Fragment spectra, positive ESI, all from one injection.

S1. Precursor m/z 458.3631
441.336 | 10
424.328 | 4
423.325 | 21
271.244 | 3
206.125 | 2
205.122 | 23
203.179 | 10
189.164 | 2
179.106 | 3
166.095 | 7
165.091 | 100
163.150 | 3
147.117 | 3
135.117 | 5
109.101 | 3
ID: Fragments: 441.336 C29H45O3+, 423.325 C29H43O2+, 205.122 C13H17O2+, 165.091 C10H13O2+. Ion C29H48NO3+, likely [M+NH4]+ of C29H44O3; structure open. Elutes at 11.4 min.

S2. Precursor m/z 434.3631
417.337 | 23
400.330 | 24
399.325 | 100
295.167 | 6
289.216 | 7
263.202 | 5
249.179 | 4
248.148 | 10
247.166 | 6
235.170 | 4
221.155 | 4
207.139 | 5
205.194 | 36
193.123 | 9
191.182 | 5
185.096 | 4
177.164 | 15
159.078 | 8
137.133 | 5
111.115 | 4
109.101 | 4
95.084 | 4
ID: Ion C27H48NO3+, likely [M+NH4]+ of C27H44O3; structure open. Elutes at 11.4 min.
Candidates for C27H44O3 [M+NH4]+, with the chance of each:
CCC1(C)CCCC2(C)C1CCC1(C)C2CC(O)C2(C)C3C(=O)OC(C)C3CCC12 (in silico) (0.08)
3-Epicabraleahydroxylactone, CC1(C2CCC3(C)C2CCC2C4(C)CCC(O)C(C)(C)C4CCC23C)CCC(=O)O1 (0.07)
CCC1C(=O)C2C3CCC(C(C)CCC(=O)O)C3(C)CCC2C2(C)CCC(C)CC12 (0.03)
other (0.82)

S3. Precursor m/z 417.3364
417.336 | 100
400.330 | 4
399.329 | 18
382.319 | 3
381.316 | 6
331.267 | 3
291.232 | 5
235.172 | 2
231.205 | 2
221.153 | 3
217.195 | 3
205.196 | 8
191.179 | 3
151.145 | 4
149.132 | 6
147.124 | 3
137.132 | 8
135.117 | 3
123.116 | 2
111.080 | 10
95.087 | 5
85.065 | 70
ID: Ion formula C27H45O3+; adduct and structure open. Elutes at 11.4 min.

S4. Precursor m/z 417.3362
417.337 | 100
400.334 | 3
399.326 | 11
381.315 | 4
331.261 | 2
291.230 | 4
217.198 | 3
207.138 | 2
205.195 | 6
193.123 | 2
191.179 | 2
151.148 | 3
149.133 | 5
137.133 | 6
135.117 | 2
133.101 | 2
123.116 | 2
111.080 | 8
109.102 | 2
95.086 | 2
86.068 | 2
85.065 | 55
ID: Ion formula C27H45O3+; adduct and structure open. Elutes at 11.4 min.

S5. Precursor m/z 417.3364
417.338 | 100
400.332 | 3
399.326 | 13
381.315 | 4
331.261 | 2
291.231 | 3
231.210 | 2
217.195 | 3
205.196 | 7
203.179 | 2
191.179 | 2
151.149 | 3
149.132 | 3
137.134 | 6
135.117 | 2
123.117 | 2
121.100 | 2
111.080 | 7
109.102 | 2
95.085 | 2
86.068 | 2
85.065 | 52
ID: Ion formula C27H45O3+; adduct and structure open. Elutes at 11.4 min.

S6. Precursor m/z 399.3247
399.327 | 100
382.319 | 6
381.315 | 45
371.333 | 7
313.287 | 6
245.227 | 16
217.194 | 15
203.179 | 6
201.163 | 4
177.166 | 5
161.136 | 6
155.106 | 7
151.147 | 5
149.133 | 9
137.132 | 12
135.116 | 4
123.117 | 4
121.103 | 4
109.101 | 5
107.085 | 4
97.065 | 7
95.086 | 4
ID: Ion formula C27H43O2+; adduct and structure open. Elutes at 11.4 min.

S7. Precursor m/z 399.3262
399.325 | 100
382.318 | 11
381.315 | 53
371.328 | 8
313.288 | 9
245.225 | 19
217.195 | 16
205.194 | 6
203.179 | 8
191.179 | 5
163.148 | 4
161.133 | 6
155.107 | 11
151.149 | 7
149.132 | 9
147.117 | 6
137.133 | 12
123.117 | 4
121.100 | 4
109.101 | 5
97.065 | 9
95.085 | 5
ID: Best ion formula, uncertain: C27H43O2+. Elutes at 11.5 min.

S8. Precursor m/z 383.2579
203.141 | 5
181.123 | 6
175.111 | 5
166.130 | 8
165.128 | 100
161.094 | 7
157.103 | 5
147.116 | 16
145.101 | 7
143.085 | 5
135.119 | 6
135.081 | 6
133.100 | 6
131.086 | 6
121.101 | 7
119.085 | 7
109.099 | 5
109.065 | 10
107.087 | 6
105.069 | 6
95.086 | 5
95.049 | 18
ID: Ion formula C25H35O3+; adduct and structure open. Elutes at 11.5 min.

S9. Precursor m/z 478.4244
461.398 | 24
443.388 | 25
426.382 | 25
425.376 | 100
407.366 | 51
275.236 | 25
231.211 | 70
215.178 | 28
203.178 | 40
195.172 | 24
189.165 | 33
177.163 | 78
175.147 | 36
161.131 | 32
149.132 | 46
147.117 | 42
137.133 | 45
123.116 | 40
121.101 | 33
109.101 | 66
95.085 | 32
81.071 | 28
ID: Fragments: 425.376 C30H49O+, 231.211 C17H27+, 109.101 C8H13+. Ion formula C30H56NO3+; adduct and structure open. Class: Prenol lipids. Elutes at 11.6 min.
Candidates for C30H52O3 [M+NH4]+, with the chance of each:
Protopanaxadiol, CC(C)=CCCC(C)(O)C1CCC2(C)C1C(O)CC1C3(C)CCC(O)C(C)(C)C3CCC12C (0.25)
other (0.75)

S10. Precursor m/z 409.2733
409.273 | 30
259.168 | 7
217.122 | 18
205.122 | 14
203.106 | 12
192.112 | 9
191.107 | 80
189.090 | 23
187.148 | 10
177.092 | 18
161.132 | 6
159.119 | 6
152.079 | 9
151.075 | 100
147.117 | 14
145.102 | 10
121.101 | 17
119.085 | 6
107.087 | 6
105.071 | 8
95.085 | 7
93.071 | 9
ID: Ion formula C27H37O3+; adduct and structure open. Elutes at 11.6 min.

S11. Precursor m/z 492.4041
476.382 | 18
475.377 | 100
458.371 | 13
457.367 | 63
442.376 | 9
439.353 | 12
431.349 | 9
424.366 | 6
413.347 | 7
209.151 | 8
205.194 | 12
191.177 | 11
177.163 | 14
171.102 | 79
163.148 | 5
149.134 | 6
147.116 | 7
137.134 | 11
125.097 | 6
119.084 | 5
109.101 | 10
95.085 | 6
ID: Ion C30H54NO4+, likely [M+NH4]+ of C30H50O4; structure open. Elutes at 11.6 min.

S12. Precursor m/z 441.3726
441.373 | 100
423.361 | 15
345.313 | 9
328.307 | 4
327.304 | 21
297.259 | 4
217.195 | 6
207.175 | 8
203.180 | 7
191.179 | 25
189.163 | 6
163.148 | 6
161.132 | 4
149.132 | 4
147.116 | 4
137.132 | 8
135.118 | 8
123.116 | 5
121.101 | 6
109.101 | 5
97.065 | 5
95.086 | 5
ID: Ion formula C30H49O2+; adduct and structure open. Elutes at 11.6 min.

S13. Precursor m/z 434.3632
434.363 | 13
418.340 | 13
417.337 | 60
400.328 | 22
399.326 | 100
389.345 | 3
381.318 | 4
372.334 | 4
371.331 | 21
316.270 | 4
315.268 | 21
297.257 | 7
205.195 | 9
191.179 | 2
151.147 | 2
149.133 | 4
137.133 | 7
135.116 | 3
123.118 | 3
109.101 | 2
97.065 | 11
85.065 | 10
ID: Fragments: 417.337 C27H45O3+, 399.326 C27H43O2+. Ion formula C27H48NO3+; adduct and structure open. Elutes at 11.7 min.

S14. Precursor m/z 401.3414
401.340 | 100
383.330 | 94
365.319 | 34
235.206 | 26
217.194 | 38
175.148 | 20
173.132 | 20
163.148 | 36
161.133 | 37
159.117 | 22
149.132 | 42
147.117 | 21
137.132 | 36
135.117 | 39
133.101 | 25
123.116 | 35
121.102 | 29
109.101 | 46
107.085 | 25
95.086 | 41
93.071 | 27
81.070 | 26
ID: Ion formula C27H45O2+; adduct and structure open. Elutes at 11.7 min.

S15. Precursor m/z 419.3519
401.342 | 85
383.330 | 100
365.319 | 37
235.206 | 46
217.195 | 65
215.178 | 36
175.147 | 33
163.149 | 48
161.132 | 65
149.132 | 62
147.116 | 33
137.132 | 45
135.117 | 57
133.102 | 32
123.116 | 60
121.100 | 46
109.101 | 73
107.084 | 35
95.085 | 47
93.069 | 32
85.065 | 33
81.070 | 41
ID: Main product ions: 401.342 C27H45O2+, 383.330 C27H43O+, 235.206 C16H27O+, 217.195 C16H25+, 109.101 C8H13+, 95.085 C7H11+. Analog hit: 5beta-Cholestane-3alpha,7alpha,26-triol | CC(CO)CCCC(C)C1CCC2C3C(O)CC4CC(O)CCC4(C)C3CCC12C | [M+H-H2O]+ | delta +15.9949 | +O. 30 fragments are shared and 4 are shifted. Ion formula C27H47O3+. Probably an extra oxygen (hydroxylated or oxidized form); the site is not known. Treat the relationship as a lead only. Elutes at 11.7 min.

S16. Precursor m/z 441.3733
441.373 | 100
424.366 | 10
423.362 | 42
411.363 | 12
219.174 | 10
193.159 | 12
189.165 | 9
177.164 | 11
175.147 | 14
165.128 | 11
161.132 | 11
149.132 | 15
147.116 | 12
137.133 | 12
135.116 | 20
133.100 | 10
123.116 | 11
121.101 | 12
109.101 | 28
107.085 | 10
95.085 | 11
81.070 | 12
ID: Ion formula C30H49O2+; adduct and structure open. Elutes at 11.7 min.

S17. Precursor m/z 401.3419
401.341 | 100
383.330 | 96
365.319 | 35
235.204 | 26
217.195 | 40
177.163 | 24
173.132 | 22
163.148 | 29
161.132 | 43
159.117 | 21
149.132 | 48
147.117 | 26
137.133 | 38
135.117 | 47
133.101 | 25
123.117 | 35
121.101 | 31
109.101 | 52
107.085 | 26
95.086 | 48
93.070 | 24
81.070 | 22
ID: Ion formula C27H45O2+; adduct and structure open. Elutes at 11.7 min.

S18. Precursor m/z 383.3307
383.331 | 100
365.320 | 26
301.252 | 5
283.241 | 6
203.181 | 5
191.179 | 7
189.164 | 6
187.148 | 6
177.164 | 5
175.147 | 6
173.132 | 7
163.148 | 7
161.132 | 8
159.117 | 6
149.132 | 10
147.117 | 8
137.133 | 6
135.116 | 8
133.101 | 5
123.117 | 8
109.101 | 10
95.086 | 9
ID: Ion formula C27H43O+; adduct and structure open. Class: Steroids and steroid derivatives. Elutes at 11.7 min.

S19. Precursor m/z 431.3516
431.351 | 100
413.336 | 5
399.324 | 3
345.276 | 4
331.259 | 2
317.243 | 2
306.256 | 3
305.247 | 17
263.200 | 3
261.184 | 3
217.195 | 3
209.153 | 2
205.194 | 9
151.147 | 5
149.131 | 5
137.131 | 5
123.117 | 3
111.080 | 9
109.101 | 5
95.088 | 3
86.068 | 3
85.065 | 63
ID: Ion formula C28H47O3+; adduct and structure open. Elutes at 11.8 min.

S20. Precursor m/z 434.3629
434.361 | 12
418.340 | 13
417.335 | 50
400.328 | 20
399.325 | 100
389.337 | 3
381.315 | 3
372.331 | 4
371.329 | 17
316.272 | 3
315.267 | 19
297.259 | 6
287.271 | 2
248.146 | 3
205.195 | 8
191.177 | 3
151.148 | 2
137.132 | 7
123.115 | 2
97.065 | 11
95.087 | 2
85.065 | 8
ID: Main product ions: 417.335 C27H45O3+, 399.325 C27H43O2+, 315.267 C22H35O+, 205.195 C15H25+, 97.065 C6H9O+, 85.065 C5H9O+. Ion C27H48NO3+, likely [M+NH4]+ of C27H44O3; structure open. Elutes at 11.8 min.

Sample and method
Source given for the study: eudicotyledons
Mass spectrometer: Maxis II q-TOF
Preparation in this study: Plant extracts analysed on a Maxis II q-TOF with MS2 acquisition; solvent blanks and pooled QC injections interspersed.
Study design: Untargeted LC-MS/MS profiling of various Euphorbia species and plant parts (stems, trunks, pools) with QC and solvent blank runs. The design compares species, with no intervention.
Project: Various plant parts
Tags: Euphorbia, LC-MS
MassIVE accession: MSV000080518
